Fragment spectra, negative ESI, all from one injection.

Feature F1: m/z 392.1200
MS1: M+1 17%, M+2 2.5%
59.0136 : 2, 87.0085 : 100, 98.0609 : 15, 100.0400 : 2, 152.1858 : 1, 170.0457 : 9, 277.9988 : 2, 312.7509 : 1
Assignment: The ion is C15H22NO11-. Likely class: Organooxygen compounds. tR 382 s. CE 35.
Fragment ions: 87.0085 = C3H3O3- | 98.0609 = C5H8NO- | 170.0457 = C7H8NO4-

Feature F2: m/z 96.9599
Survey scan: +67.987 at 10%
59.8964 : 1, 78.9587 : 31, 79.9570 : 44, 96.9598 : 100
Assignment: The ion is HO4S-. May be an in-source fragment. tR 376 s. CE 35.

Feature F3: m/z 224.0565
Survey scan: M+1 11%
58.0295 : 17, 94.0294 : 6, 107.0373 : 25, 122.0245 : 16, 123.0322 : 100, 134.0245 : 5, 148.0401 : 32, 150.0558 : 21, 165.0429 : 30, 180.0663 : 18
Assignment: Likely formula C10H11NO5 ([M-H]-, ion C10H10NO5-). Likely class: Benzene and substituted derivatives. tR 362 s. CE 35.
Possible structures for C10H11NO5 [M-H]- (probability): 3-acetamido-4-hydroxy-5-methoxybenzoic acid, COc1cc(C(=O)O)cc(NC(C)=O)c1O, p=14% | COc1c(O)cc(C(=O)O)cc1NC(C)=O (in silico), p=7% | COc1cc(O)c(C(=O)O)cc1NC(C)=O (in silico), p=3% | none of these, p=76%
Fragment ions: 58.0295 = C2H4NO- | 94.0294 = C5H4NO- | 107.0373 = C6H5NO-• | 122.0245 = C6H4NO2- | 123.0322 = C6H5NO2-• | 134.0245 = C7H4NO2- | 148.0401 = C8H6NO2- | 150.0558 = C8H8NO2- | 165.0429 = C8H7NO3-• | 180.0663 = C9H10NO3-

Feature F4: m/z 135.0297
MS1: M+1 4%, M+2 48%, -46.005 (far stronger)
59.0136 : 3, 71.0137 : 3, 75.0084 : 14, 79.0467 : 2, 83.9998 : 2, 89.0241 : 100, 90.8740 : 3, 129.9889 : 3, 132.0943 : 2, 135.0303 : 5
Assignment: The ion is C4H7O5-. May be an in-source fragment. tR 364 s. CE 35.
Fragment ions: 75.0084 = C2H3O3- | 89.0241 = C3H5O3- | 135.0303 = C4H7O5- precursor

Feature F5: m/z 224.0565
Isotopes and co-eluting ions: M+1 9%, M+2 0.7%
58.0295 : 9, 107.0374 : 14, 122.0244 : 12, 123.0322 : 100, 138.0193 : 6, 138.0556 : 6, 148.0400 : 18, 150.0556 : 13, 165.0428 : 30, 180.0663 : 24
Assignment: Likely formula C10H11NO5 ([M-H]-, ion C10H10NO5-). Likely class: Benzene and substituted derivatives. tR 378 s. CE 35.
Possible structures for C10H11NO5 [M-H]- (probability): 3-acetamido-4-hydroxy-5-methoxybenzoic acid, COc1cc(C(=O)O)cc(NC(C)=O)c1O, p=14% | COc1c(O)cc(C(=O)O)cc1NC(C)=O (in silico), p=7% | COc1cc(O)c(C(=O)O)cc1NC(C)=O (in silico), p=3% | none of these, p=76%
Fragment ions: 58.0295 = C2H4NO- | 107.0374 = C6H5NO-• | 122.0244 = C6H4NO2- | 123.0322 = C6H5NO2-• | 138.0193 = C6H4NO3- | 138.0556 = C7H8NO2- | 148.0400 = C8H6NO2- | 150.0556 = C8H8NO2- | 165.0428 = C8H7NO3-• | 180.0663 = C9H10NO3-

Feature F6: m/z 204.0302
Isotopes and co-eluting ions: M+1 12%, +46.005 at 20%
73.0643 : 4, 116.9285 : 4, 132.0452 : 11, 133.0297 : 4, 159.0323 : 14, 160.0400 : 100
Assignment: Likely formula C10H7NO4 ([M-H]-, ion C10H6NO4-). tR 359 s. CE 35.
Fragment ions: 132.0452 = C8H6NO- | 159.0323 = C9H5NO2-• | 160.0400 = C9H6NO2-

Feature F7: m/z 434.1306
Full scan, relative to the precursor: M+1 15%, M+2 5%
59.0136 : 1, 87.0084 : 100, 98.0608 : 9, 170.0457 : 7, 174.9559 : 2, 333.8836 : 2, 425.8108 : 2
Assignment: Tentative composition C17H24NO12-. tR 381 s. CE 35.
Possible structures for C17H25NO12 [M-H]- (probability): CC(=O)NC1C(O)CC(O)(C(=O)O)OC1C(OC(C)=O)C(COC(C)=O)OC(C)=O, p=33% | none of these, p=67%
Fragment ions: 87.0084 = C3H3O3- | 98.0608 = C5H8NO- | 170.0457 = C7H8NO4-

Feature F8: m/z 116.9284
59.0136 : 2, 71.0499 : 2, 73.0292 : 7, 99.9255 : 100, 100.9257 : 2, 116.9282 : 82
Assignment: Not annotated. tR 365 s. CE 35.

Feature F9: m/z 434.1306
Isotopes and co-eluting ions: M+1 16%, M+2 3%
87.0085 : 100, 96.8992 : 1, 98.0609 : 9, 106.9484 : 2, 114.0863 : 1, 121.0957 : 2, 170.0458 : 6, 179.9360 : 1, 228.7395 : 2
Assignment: Tentative composition C17H24NO12-. tR 377 s. CE 35.
Possible structures for C17H25NO12 [M-H]- (probability): CC(=O)NC1C(O)CC(O)(C(=O)O)OC1C(OC(C)=O)C(COC(C)=O)OC(C)=O, p=33% | none of these, p=67%
Fragment ions: 87.0085 = C3H3O3- | 98.0609 = C5H8NO- | 170.0458 = C7H8NO4-

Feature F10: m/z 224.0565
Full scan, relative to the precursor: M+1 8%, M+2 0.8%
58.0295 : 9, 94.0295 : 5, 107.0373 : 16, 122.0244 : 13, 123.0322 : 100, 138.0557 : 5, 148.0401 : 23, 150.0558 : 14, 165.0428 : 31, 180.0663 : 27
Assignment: Likely formula C10H11NO5 ([M-H]-, ion C10H10NO5-). Likely class: Benzene and substituted derivatives. tR 373 s. CE 35.
Possible structures for C10H11NO5 [M-H]- (probability): 3-acetamido-4-hydroxy-5-methoxybenzoic acid, COc1cc(C(=O)O)cc(NC(C)=O)c1O, p=14% | COc1c(O)cc(C(=O)O)cc1NC(C)=O (in silico), p=7% | COc1cc(O)c(C(=O)O)cc1NC(C)=O (in silico), p=3% | none of these, p=76%
Fragment ions: 58.0295 = C2H4NO- | 94.0295 = C5H4NO- | 107.0373 = C6H5NO-• | 122.0244 = C6H4NO2- | 123.0322 = C6H5NO2-• | 138.0557 = C7H8NO2- | 148.0401 = C8H6NO2- | 150.0558 = C8H8NO2- | 165.0428 = C8H7NO3-• | 180.0663 = C9H10NO3-

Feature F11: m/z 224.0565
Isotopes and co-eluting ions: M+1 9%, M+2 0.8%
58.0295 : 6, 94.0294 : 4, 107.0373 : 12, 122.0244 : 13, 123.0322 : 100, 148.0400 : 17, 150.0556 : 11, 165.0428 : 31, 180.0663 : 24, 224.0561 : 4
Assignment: Likely formula C10H11NO5 ([M-H]-, ion C10H10NO5-). Likely class: Benzene and substituted derivatives. tR 383 s. CE 35.
Possible structures for C10H11NO5 [M-H]- (probability): 3-acetamido-4-hydroxy-5-methoxybenzoic acid, COc1cc(C(=O)O)cc(NC(C)=O)c1O, p=14% | COc1c(O)cc(C(=O)O)cc1NC(C)=O (in silico), p=7% | COc1cc(O)c(C(=O)O)cc1NC(C)=O (in silico), p=3% | none of these, p=76%
Fragment ions: 58.0295 = C2H4NO- | 107.0373 = C6H5NO-• | 122.0244 = C6H4NO2- | 123.0322 = C6H5NO2-• | 148.0400 = C8H6NO2- | 150.0556 = C8H8NO2- | 165.0428 = C8H7NO3-• | 180.0663 = C9H10NO3- | 224.0561 = C10H10NO5- precursor

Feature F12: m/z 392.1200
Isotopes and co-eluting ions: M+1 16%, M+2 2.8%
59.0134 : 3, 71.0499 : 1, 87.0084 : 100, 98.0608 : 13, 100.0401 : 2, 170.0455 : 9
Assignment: Likely formula C15H23NO11 ([M-H]-, ion C15H22NO11-). tR 360 s. CE 35.
Possible structures for C15H23NO11 [M-H]- (probability): CC(=O)NC1C(O)CC(O)(C(=O)O)OC1C(O)C(COC(C)=O)OC(C)=O, p=18% | CC(=O)NC1C(O)CC(O)(C(=O)O)OC1C(OC(C)=O)C(O)COC(C)=O, p=12% | CC(=O)NC(C(O)CC(=O)C(=O)O)C(O)C(OC(C)=O)C(O)COC(C)=O, p=3% | none of these, p=67%
Fragment ions: 87.0084 = C3H3O3- | 98.0608 = C5H8NO- | 170.0455 = C7H8NO4-

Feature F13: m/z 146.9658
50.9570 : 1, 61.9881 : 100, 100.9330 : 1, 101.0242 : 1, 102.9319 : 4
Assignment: Not annotated. tR 362 s. CE 35.

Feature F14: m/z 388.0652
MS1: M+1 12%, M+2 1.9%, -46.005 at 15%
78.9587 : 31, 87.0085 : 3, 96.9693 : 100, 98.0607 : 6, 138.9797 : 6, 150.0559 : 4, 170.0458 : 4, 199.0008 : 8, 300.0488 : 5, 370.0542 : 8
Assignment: The ion is C11H19NO12P-. Likely class: Organooxygen compounds. tR 383 s. CE 35.
Fragment ions: 78.9587 = O3P- | 96.9693 = H2O4P- | 98.0607 = C5H8NO- | 138.9797 = C2H4O5P- | 150.0559 = C8H8NO2- | 199.0008 = C4H8O7P- | 300.0488 = C8H15NO9P- | 370.0542 = C11H17NO11P-

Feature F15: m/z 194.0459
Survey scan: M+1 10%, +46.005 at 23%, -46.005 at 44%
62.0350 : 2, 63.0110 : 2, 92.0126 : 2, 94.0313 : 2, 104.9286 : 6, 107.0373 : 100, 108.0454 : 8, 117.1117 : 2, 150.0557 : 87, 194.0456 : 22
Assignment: The ion is C9H8NO4-. Likely class: Benzene and substituted derivatives. tR 380 s. CE 35.
Fragment ions: 107.0373 = C6H5NO-• | 108.0454 = C6H6NO- | 150.0557 = C8H8NO2- | 194.0456 = C9H8NO4- precursor

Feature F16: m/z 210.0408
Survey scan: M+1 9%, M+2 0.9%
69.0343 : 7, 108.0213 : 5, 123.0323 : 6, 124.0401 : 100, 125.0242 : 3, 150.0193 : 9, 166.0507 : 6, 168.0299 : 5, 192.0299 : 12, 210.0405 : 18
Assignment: Likely formula C9H9NO5 ([M-H]-, ion C9H8NO5-). Likely class: Benzene and substituted derivatives. tR 385 s. CE 35.
Possible structures for C9H9NO5 [M-H]- (probability): CC(=O)Nc1cc(O)c(C(=O)O)cc1O (in silico), p=8% | 2-acetamido-3,6-dihydroxybenzoic acid, CC(=O)Nc1c(O)ccc(O)c1C(=O)O, p=6% | 3-acetamido-2,6-dihydroxybenzoic acid, CC(=O)Nc1ccc(O)c(C(=O)O)c1O, p=3% | CC(=O)Nc1cc(C(=O)O)c(O)cc1O (in silico), p=3% | none of these, p=80%
Fragment ions: 69.0343 = C4H5O- | 124.0401 = C6H6NO2- | 150.0193 = C7H4NO3- | 166.0507 = C8H8NO3- | 168.0299 = C7H6NO4- | 192.0299 = C9H6NO4- | 210.0405 = C9H8NO5- precursor

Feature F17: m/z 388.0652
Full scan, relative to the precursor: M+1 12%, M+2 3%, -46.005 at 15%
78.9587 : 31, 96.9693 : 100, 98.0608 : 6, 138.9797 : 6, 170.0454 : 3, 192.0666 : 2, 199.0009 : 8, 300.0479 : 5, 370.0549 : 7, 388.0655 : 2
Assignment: The ion is C11H19NO12P-. Likely class: Organooxygen compounds. tR 378 s. CE 35.
Fragment ions: 78.9587 = O3P- | 96.9693 = H2O4P- | 98.0608 = C5H8NO- | 138.9797 = C2H4O5P- | 199.0009 = C4H8O7P- | 300.0479 = C8H15NO9P- | 388.0655 = C11H19NO12P- precursor

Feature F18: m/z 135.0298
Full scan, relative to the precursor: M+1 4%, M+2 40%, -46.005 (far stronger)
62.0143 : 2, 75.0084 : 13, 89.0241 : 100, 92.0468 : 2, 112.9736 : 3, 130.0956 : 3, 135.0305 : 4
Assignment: The ion is C4H7O5-. May be an in-source fragment. tR 380 s. CE 35.
Fragment ions: 75.0084 = C2H3O3- | 89.0241 = C3H5O3- | 135.0305 = C4H7O5- precursor

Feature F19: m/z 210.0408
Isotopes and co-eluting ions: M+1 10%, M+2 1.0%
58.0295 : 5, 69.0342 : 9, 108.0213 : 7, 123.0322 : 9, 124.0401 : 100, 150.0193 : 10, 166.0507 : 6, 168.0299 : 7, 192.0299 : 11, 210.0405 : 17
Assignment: Likely formula C9H9NO5 ([M-H]-, ion C9H8NO5-). tR 371 s. CE 35.
Possible structures for C9H9NO5 [M-H]- (probability): CC(=O)Nc1cc(O)c(C(=O)O)cc1O (in silico), p=8% | 2-acetamido-3,6-dihydroxybenzoic acid, CC(=O)Nc1c(O)ccc(O)c1C(=O)O, p=6% | 3-acetamido-2,6-dihydroxybenzoic acid, CC(=O)Nc1ccc(O)c(C(=O)O)c1O, p=3% | CC(=O)Nc1cc(C(=O)O)c(O)cc1O (in silico), p=3% | none of these, p=80%
Fragment ions: 58.0295 = C2H4NO- | 69.0342 = C4H5O- | 124.0401 = C6H6NO2- | 150.0193 = C7H4NO3- | 166.0507 = C8H8NO3- | 168.0299 = C7H6NO4- | 192.0299 = C9H6NO4- | 210.0405 = C9H8NO5- precursor

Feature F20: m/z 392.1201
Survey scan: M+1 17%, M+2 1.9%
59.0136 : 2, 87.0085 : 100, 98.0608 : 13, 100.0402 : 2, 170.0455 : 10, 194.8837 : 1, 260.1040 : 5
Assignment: The ion is C15H22NO11-. tR 376 s. CE 35.
Fragment ions: 87.0085 = C3H3O3- | 98.0608 = C5H8NO- | 170.0455 = C7H8NO4-

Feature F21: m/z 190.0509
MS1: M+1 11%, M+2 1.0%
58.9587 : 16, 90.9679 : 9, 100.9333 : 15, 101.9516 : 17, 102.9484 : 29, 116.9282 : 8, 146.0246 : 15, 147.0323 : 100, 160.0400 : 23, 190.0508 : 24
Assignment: The ion is C10H8NO3-. tR 364 s. CE 35.
Fragment ions: 147.0323 = C8H5NO2-• | 160.0400 = C9H6NO2- | 190.0508 = C10H8NO3- precursor

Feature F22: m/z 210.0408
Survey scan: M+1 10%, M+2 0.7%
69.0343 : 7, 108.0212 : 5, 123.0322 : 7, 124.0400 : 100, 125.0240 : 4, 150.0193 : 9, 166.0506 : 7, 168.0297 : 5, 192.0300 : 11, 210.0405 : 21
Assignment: Likely formula C9H9NO5 ([M-H]-, ion C9H8NO5-). Likely class: Benzene and substituted derivatives. tR 376 s. CE 35.
Possible structures for C9H9NO5 [M-H]- (probability): CC(=O)Nc1cc(O)c(C(=O)O)cc1O (in silico), p=8% | 2-acetamido-3,6-dihydroxybenzoic acid, CC(=O)Nc1c(O)ccc(O)c1C(=O)O, p=6% | 3-acetamido-2,6-dihydroxybenzoic acid, CC(=O)Nc1ccc(O)c(C(=O)O)c1O, p=3% | CC(=O)Nc1cc(C(=O)O)c(O)cc1O (in silico), p=3% | none of these, p=80%
Fragment ions: 69.0343 = C4H5O- | 124.0400 = C6H6NO2- | 125.0240 = C6H5O3- | 150.0193 = C7H4NO3- | 166.0506 = C8H8NO3- | 168.0297 = C7H6NO4- | 192.0300 = C9H6NO4- | 210.0405 = C9H8NO5- precursor

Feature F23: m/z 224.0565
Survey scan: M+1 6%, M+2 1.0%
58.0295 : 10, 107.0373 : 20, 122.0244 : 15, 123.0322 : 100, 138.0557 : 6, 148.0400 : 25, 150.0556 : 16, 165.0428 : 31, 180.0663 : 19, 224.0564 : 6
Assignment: Likely formula C10H11NO5 ([M-H]-, ion C10H10NO5-). Likely class: Benzene and substituted derivatives. tR 368 s. CE 35.
Possible structures for C10H11NO5 [M-H]- (probability): 3-acetamido-4-hydroxy-5-methoxybenzoic acid, COc1cc(C(=O)O)cc(NC(C)=O)c1O, p=14% | COc1c(O)cc(C(=O)O)cc1NC(C)=O (in silico), p=7% | COc1cc(O)c(C(=O)O)cc1NC(C)=O (in silico), p=3% | none of these, p=76%
Fragment ions: 58.0295 = C2H4NO- | 107.0373 = C6H5NO-• | 122.0244 = C6H4NO2- | 123.0322 = C6H5NO2-• | 138.0557 = C7H8NO2- | 148.0400 = C8H6NO2- | 150.0556 = C8H8NO2- | 165.0428 = C8H7NO3-• | 180.0663 = C9H10NO3- | 224.0564 = C10H10NO5- precursor

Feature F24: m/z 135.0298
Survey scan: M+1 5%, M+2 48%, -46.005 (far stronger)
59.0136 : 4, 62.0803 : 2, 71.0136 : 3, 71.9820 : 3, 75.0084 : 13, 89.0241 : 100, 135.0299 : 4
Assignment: The ion is C4H7O5-. May be an in-source fragment. tR 369 s. CE 35.
Fragment ions: 75.0084 = C2H3O3- | 89.0241 = C3H5O3- | 135.0299 = C4H7O5- precursor

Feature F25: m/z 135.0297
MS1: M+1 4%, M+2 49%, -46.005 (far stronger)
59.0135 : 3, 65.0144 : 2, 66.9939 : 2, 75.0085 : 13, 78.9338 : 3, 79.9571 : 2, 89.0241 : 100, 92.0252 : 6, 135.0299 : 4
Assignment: The ion is C4H7O5-. May be an in-source fragment. tR 359 s. CE 35.
Fragment ions: 75.0085 = C2H3O3- | 89.0241 = C3H5O3- | 135.0299 = C4H7O5- precursor

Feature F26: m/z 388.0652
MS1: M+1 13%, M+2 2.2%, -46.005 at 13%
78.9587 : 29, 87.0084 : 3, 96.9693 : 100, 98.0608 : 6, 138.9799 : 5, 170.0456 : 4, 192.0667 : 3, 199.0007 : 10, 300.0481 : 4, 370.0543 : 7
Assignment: The ion is C11H19NO12P-. tR 362 s. CE 35.
Fragment ions: 78.9587 = O3P- | 96.9693 = H2O4P- | 98.0608 = C5H8NO- | 138.9799 = C2H4O5P- | 199.0007 = C4H8O7P- | 300.0481 = C8H15NO9P- | 370.0543 = C11H17NO11P-

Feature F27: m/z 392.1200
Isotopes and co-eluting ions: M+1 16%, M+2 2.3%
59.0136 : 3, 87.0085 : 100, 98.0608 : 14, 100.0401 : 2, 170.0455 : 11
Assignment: Likely formula C15H23NO11 ([M-H]-, ion C15H22NO11-). tR 366 s. CE 35.
Possible structures for C15H23NO11 [M-H]- (probability): CC(=O)NC1C(O)CC(O)(C(=O)O)OC1C(O)C(COC(C)=O)OC(C)=O, p=18% | CC(=O)NC1C(O)CC(O)(C(=O)O)OC1C(OC(C)=O)C(O)COC(C)=O, p=12% | CC(=O)NC(C(O)CC(=O)C(=O)O)C(O)C(OC(C)=O)C(O)COC(C)=O, p=3% | none of these, p=67%
Fragment ions: 87.0085 = C3H3O3- | 98.0608 = C5H8NO- | 170.0455 = C7H8NO4-

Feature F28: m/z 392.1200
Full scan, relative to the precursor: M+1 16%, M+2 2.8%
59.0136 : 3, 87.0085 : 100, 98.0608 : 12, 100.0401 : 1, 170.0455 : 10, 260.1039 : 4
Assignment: Likely formula C15H23NO11 ([M-H]-, ion C15H22NO11-). tR 371 s. CE 35.
Possible structures for C15H23NO11 [M-H]- (probability): CC(=O)NC1C(O)CC(O)(C(=O)O)OC1C(O)C(COC(C)=O)OC(C)=O, p=18% | CC(=O)NC1C(O)CC(O)(C(=O)O)OC1C(OC(C)=O)C(O)COC(C)=O, p=12% | CC(=O)NC(C(O)CC(=O)C(=O)O)C(O)C(OC(C)=O)C(O)COC(C)=O, p=3% | none of these, p=67%
Fragment ions: 87.0085 = C3H3O3- | 98.0608 = C5H8NO- | 170.0455 = C7H8NO4-

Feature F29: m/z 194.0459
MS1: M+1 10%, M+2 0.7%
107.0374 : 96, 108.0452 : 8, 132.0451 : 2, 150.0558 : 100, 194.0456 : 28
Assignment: N-Acetyl Mesalazine, CC(=O)Nc1ccc(O)c(C(=O)O)c1; C9H9NO4, [M-H]-. No standard was run. Likely class: Benzene and substituted derivatives. tR 385 s. CE 35.
Possible structures for C9H9NO4 [M-H]- (probability): N-Acetyl Mesalazine, CC(=O)Nc1ccc(O)c(C(=O)O)c1, p=96% | none of these, p=4%
Fragment ions: 107.0374 = C6H5NO-• | 108.0452 = C6H6NO- | 150.0558 = C8H8NO2- | 194.0456 = C9H8NO4- precursor

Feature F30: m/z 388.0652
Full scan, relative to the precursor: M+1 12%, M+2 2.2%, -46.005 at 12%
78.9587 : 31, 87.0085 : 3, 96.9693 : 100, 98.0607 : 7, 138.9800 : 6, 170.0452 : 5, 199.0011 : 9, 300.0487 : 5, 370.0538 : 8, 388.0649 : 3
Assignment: The ion is C11H19NO12P-. Likely class: Organooxygen compounds. tR 367 s. CE 35.
Fragment ions: 78.9587 = O3P- | 96.9693 = H2O4P- | 98.0607 = C5H8NO- | 138.9800 = C2H4O5P- | 170.0452 = C7H8NO4- | 199.0011 = C4H8O7P- | 300.0487 = C8H15NO9P- | 370.0538 = C11H17NO11P- | 388.0649 = C11H19NO12P- precursor

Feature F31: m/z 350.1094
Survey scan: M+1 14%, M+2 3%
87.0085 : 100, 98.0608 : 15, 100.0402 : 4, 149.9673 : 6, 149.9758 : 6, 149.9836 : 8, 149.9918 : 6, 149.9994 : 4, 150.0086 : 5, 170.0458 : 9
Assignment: Likely formula C13H21NO10 ([M-H]-, ion C13H20NO10-). Likely class: Organooxygen compounds. tR 363 s. CE 35.
Possible structures for C13H21NO10 [M-H]- (probability): N-Acetyl-9-O-acetylneuraminic acid, CC(=O)NC1C(O)CC(O)(C(=O)O)OC1C(O)C(O)COC(C)=O, p=49% | 7-O-Acetyl-N-acetylneuraminic acid, CC(=O)NC1C(O)CC(O)(C(=O)O)OC1C(OC(C)=O)C(O)CO, p=14% | CC(=O)NC1C(O)CC(O)(C(=O)O)OC1C(O)C(CO)OC(C)=O, p=5% | CC(=O)NC1C(OC(C)=O)CC(O)(C(=O)O)OC1C(O)C(O)CO, p=4% | none of these, p=28%
Fragment ions: 87.0085 = C3H3O3- | 98.0608 = C5H8NO- | 149.9673 = C2NO7- | 170.0458 = C7H8NO4-

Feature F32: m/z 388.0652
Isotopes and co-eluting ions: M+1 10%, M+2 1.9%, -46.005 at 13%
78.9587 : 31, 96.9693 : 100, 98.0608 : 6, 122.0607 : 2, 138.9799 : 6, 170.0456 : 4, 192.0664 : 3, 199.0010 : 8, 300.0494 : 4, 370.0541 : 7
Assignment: The ion is C11H19NO12P-. Likely class: Organooxygen compounds. tR 373 s. CE 35.
Fragment ions: 78.9587 = O3P- | 96.9693 = H2O4P- | 98.0608 = C5H8NO- | 138.9799 = C2H4O5P- | 199.0010 = C4H8O7P- | 370.0541 = C11H17NO11P-

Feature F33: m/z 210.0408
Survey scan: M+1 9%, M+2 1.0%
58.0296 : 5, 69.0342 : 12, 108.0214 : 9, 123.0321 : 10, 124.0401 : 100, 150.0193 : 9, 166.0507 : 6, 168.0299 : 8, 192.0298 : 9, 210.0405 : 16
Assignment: Likely formula C9H9NO5 ([M-H]-, ion C9H8NO5-). Likely class: Benzene and substituted derivatives. tR 360 s. CE 35.
Possible structures for C9H9NO5 [M-H]- (probability): CC(=O)Nc1cc(O)c(C(=O)O)cc1O (in silico), p=8% | 2-acetamido-3,6-dihydroxybenzoic acid, CC(=O)Nc1c(O)ccc(O)c1C(=O)O, p=6% | 3-acetamido-2,6-dihydroxybenzoic acid, CC(=O)Nc1ccc(O)c(C(=O)O)c1O, p=3% | CC(=O)Nc1cc(C(=O)O)c(O)cc1O (in silico), p=3% | none of these, p=80%
Fragment ions: 58.0296 = C2H4NO- | 69.0342 = C4H5O- | 124.0401 = C6H6NO2- | 150.0193 = C7H4NO3- | 166.0507 = C8H8NO3- | 168.0299 = C7H6NO4- | 192.0298 = C9H6NO4- | 210.0405 = C9H8NO5- precursor

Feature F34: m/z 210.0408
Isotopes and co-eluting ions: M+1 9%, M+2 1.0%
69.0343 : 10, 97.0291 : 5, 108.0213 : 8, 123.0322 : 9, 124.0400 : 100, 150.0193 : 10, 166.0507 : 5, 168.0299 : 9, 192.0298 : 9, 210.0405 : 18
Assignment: The ion is C9H8NO5-. Likely class: Benzene and substituted derivatives. tR 365 s. CE 35.
Fragment ions: 69.0343 = C4H5O- | 97.0291 = C5H5O2- | 124.0400 = C6H6NO2- | 150.0193 = C7H4NO3- | 166.0507 = C8H8NO3- | 168.0299 = C7H6NO4- | 192.0298 = C9H6NO4- | 210.0405 = C9H8NO5- precursor

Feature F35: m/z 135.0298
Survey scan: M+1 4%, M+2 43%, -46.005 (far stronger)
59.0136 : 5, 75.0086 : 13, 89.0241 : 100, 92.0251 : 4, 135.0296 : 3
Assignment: The ion is C4H7O5-. May be an in-source fragment. tR 375 s. CE 35.
Fragment ions: 59.0136 = C2H3O2- | 75.0086 = C2H3O3- | 89.0241 = C3H5O3- | 135.0296 = C4H7O5- precursor

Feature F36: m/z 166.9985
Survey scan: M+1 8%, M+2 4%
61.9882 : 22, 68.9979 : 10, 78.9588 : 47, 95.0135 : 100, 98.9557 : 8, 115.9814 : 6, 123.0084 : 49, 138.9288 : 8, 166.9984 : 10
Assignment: The ion is C7H3O5-. tR 375 s. CE 35.
Fragment ions: 68.9979 = C3HO2- | 95.0135 = C5H3O2- | 166.9984 = C7H3O5- precursor

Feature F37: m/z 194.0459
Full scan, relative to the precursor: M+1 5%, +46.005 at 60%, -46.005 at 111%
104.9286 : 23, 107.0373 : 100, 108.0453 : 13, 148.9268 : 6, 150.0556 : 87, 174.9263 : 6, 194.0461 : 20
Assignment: The ion is C9H8NO4-. Likely class: Benzene and substituted derivatives. tR 375 s. CE 35.
Fragment ions: 107.0373 = C6H5NO-• | 108.0453 = C6H6NO- | 150.0556 = C8H8NO2- | 194.0461 = C9H8NO4- precursor

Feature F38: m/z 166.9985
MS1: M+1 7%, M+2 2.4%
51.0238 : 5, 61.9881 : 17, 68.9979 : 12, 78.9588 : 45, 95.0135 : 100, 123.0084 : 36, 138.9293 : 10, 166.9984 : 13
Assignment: The ion is C7H3O5-. tR 370 s. CE 35.
Fragment ions: 51.0238 = C4H3- | 68.9979 = C3HO2- | 95.0135 = C5H3O2- | 166.9984 = C7H3O5- precursor

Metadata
Organism: Homo sapiens
Acquired on: Thermo Fusion Tribrid Orbitrap
Preparation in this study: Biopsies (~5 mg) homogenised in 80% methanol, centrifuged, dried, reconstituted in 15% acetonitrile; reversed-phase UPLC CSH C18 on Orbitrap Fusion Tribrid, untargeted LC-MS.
Material: colon biopsy
Treatment: before FMT-AID
Clinical group: ulcerative colitis
Sample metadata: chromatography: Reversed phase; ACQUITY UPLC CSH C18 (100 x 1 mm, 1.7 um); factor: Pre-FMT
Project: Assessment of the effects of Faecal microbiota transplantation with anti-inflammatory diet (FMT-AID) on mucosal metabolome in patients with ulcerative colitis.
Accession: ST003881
